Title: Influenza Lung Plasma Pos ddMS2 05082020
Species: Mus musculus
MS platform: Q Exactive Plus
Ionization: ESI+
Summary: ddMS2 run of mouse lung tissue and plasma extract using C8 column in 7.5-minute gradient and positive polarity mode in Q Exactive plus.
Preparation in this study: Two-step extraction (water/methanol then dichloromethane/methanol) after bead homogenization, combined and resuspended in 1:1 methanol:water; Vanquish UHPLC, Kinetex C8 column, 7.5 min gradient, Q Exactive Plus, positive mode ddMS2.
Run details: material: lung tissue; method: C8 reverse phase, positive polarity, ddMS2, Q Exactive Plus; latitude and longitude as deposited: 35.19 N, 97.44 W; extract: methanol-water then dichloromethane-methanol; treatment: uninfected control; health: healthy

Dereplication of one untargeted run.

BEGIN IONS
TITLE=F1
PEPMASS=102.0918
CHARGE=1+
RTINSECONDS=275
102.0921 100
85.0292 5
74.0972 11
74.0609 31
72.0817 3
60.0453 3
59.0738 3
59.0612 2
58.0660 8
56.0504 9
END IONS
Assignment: Composition C5H12NO+; not identified further. Class: Carboxylic acids and derivatives. Estimated probability 1.00.
Fragment ions: 102.0921 precursor; 74.0972 C4H12N+ (CO lost); 74.0609 C3H8NO+ (C2H4 lost); 72.0817 C4H10N+ (CH2O lost); 60.0453 C2H6NO+ (C3H6 lost); 58.0660 C3H8N+ (C2H4O lost); 56.0504 C3H6N+ (C2H6O lost)

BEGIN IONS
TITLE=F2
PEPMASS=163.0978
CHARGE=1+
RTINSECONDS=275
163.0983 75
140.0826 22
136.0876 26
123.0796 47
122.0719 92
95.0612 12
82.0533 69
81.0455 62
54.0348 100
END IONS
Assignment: Composition C8H11N4+; not identified further. Estimated probability 1.00.
Fragment ions: 163.0983 precursor; 136.0876 C7H10N3+ (HCN lost); 123.0796 C6H9N3+•; 122.0719 C6H8N3+ (C2H3N lost); 95.0612 C5H7N2+ (C3H4N2 lost); 81.0455 C4H5N2+ (C4H6N2 lost); 54.0348 C3H4N+ (C5H7N3 lost)

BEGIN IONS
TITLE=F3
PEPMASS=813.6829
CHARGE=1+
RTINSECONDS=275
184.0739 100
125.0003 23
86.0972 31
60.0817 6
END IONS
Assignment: sphingomyelin; SM 42:2;O2; C47H93N2O6P; [M+H]+.
Fragment ions: 184.0739 C5H15NO4P+; 125.0003 C2H6O4P+; 86.0972 C5H12N+; 60.0817 C3H10N+

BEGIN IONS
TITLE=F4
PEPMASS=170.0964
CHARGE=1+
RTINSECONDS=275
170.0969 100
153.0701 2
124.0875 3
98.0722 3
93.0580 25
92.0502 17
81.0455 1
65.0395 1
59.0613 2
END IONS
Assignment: Composition C12H12N+; not identified further. Estimated probability 1.00.
Fragment ions: 170.0969 precursor; 153.0701 C12H9+ (NH3 lost); 93.0580 C6H7N+•; 92.0502 C6H6N+ (C6H6 lost); 65.0395 C5H5+ (C7H7N lost)

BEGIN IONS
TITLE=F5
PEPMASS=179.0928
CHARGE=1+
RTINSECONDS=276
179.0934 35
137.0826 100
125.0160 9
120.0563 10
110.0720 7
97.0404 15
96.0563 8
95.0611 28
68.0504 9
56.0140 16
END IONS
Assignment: Composition C8H11N4O+; not identified further. Class: Azoles. Estimated probability 1.00.
Fragment ions: 179.0934 precursor; 137.0826 C6H9N4+ (C2H2O lost); 120.0563 C6H6N3+ (C2H5NO lost); 110.0720 C5H8N3+ (C3H3NO lost); 97.0404 C4H5N2O+ (C4H6N2 lost); 96.0563 C4H6N3+ (C4H5NO lost); 95.0611 C5H7N2+ (C3H4N2O lost); 68.0504 C4H6N+ (C4H5N3O lost); 56.0140 C2H2NO+ (C6H9N3 lost)

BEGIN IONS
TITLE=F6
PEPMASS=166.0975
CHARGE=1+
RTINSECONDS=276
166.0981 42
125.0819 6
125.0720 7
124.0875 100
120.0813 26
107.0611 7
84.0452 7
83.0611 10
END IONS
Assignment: C8H12N3O+; most likely C8H11N3O as [M+H]+. No structure assigned. Estimated probability 0.86.
Fragment ions: 166.0981 precursor; 125.0720 C6H9N2O+ (C2H3N lost); 124.0875 C6H10N3+ (C2H2O lost); 107.0611 C6H7N2+ (C2H5NO lost); 84.0452 C4H6NO+ (C4H6N2 lost); 83.0611 C4H7N2+ (C4H5NO lost)

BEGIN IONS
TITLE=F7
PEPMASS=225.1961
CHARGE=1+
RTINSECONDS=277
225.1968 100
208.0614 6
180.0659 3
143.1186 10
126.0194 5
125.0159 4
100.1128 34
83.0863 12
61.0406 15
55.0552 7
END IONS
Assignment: Dicyclohexylurea, O=C(NC1CCCCC1)NC1CCCCC1; C13H24N2O, [M+H]+. No standard was run. Estimated probability 0.97.
Fragment ions: 225.1968 precursor; 143.1186 C7H15N2O+ (*NC(=O)NC1CCCCC1); 100.1128 C6H14N+ (*NC1CCCCC1); 83.0863 C6H11+ (*C1CCCCC1); 55.0552 C4H7+ (C9H18N2O lost)
Candidates for C13H24N2O [M+H]+, with the chance of each: Dicyclohexylurea, O=C(NC1CCCCC1)NC1CCCCC1 0.97; other 0.03

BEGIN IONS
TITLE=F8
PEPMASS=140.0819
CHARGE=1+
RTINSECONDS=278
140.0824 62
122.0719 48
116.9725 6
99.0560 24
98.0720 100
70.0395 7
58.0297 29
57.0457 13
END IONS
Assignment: Composition C6H10N3O+; not identified further. Estimated probability 1.00.
Fragment ions: 140.0824 precursor; 122.0719 C6H8N3+ (H2O lost); 99.0560 C4H7N2O+ (C2H3N lost); 98.0720 C4H8N3+ (C2H2O lost); 58.0297 C2H4NO+ (C4H6N2 lost); 57.0457 C2H5N2+ (C4H5NO lost)
